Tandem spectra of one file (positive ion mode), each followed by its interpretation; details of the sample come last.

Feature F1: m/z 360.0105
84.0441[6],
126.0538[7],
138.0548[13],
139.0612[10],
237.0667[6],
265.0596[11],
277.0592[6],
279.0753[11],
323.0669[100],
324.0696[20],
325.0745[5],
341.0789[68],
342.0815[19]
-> Not annotated. RT 0.7 min.

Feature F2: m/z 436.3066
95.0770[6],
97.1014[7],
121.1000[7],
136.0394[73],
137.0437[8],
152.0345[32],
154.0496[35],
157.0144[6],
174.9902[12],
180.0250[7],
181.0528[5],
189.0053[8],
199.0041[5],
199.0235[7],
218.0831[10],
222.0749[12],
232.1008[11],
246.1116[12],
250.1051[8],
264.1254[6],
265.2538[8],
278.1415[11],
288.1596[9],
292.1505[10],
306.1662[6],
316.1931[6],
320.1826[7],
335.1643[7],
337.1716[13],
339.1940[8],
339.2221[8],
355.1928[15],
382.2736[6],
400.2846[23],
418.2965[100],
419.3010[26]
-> Ion C25H42NO5+, likely [M+H]+ of C25H41NO5; structure open. Likely class: Benzene and substituted derivatives. RT 7.2 min.
Peak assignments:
  418.2965: C25H40NO4+ loss of H2O
  400.2846: C25H38NO3+ loss of 2 H2O
  382.2736: C25H36NO2+ loss of 3 H2O
  320.1826: C18H26NO4+
  265.2538: C18H33O+
  250.1051: C13H16NO4+
  222.0749: C11H12NO4+
  154.0496: C7H8NO3+
  152.0345: C7H6NO3+
  136.0394: C7H6NO2+
  121.1000: C9H13+
  97.1014: C7H13+
Candidates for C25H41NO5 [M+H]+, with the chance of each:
  21% CCCCCCC(O)CCCCCCCCCCC(=O)Nc1ccc(O)c(C(=O)O)c1 (in silico)
  79% not listed

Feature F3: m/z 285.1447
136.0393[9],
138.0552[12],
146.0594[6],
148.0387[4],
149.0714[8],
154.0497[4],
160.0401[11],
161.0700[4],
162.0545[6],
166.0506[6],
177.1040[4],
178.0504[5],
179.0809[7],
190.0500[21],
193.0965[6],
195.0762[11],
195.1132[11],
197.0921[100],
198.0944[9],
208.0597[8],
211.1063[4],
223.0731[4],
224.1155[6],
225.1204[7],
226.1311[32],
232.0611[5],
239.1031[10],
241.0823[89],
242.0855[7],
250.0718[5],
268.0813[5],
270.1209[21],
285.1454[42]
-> [M+H]+ of C13H20N2O5: Palythene, CC=CNC1=C(OC)C(=NCC(=O)O)CC(O)(CO)C1. Likely class: Carboxylic acids and derivatives. RT 0.5 min.
Peak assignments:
  285.1454: C13H21N2O5+ precursor
  241.0823: C10H13N2O5+ loss of C3H8
  239.1031: C11H15N2O4+ loss of C2H6O
  211.1063: C10H15N2O3+ loss of C3H6O2
  208.0597: C10H10NO4+ loss of C3H11NO
  197.0921: C9H13N2O3+ loss of C4H8O2
  195.1132: C10H15N2O2+ loss of C3H6O3
  195.0762: C9H11N2O3+ loss of C4H10O2
  193.0965: C10H13N2O2+ loss of C3H8O3
  190.0500: C10H8NO3+ loss of C3H13NO2
  179.0809: C9H11N2O2+
  166.0506: C8H8NO3+
  154.0497: C7H8NO3+
  149.0714: C8H9N2O+
  148.0387: C8H6NO2+
  146.0594: C9H8NO+
  138.0552: C7H8NO2+
  136.0393: C7H6NO2+
Candidates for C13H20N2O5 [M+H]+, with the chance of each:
  92% Palythene, CC=CNC1=C(OC)C(=NCC(=O)O)CC(O)(CO)C1
  8% not listed

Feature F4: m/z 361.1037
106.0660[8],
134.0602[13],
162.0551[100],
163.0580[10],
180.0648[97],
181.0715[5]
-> Ion C17H17N2O7+, likely [M+H]+ of C17H16N2O7; structure open. RT 3.3 min.
Peak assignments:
  180.0648: C9H10NO3+
  162.0551: C9H8NO2+
  134.0602: C8H8NO+
  106.0660: C7H8N+

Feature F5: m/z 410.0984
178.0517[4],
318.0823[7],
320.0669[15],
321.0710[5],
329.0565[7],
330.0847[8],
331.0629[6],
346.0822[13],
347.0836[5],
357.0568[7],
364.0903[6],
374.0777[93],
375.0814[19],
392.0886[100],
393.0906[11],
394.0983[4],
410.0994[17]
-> Ion C20H16N3O7+, likely [M+H]+ of C20H15N3O7; structure open. RT 3.4 min.
Peak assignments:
  410.0994: C20H16N3O7+ precursor
  392.0886: C20H14N3O6+ loss of H2O
  374.0777: C20H12N3O5+ loss of 2 H2O
  364.0903: C19H14N3O5+ loss of CH2O2
  346.0822: C19H12N3O4+ loss of CH2O2 + H2O
  330.0847: C19H12N3O3+ loss of CH4O4
  320.0669: C17H10N3O4+ loss of C3H6O3

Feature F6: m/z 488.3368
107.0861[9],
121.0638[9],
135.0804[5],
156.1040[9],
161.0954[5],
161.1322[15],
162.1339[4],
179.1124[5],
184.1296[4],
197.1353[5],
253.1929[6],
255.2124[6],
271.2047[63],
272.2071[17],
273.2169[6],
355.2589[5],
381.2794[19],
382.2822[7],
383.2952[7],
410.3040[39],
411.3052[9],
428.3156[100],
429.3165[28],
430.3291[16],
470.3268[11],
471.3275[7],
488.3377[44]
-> Ion C29H46NO5+, likely [M+H]+ of C29H45NO5; structure open. Likely class: Steroids and steroid derivatives. RT 4.9 min.
Peak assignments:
  488.3377: C29H46NO5+ precursor
  470.3268: C29H44NO4+ loss of H2O
  430.3291: C27H44NO3+ loss of C2H2O2
  428.3156: C27H42NO3+ loss of C2H4O2
  410.3040: C27H40NO2+ loss of C2H6O3
  383.2952: C26H39O2+
  381.2794: C26H37O2+
  271.2047: C19H27O+
  253.1929: C19H25+
  161.1322: C12H17+
  161.0954: C11H13O+
  135.0804: C9H11O+
  121.0638: C8H9O+
  107.0861: C8H11+

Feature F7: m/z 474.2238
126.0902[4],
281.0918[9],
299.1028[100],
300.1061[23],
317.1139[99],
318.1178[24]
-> Ion formula C24H32N3O7+; adduct and structure open. RT 3.4 min.
Peak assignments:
  299.1028: C16H15N2O4+
  281.0918: C16H13N2O3+
  126.0902: C7H12NO+

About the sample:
Organism or sample type: Homo sapiens
MS platform: impact
Run details: clinical group: ulcerative colitis; treatment: surgery (ileocolonic resection or colectomy); material: feces
Project: SEED Grants - IBD Fecal
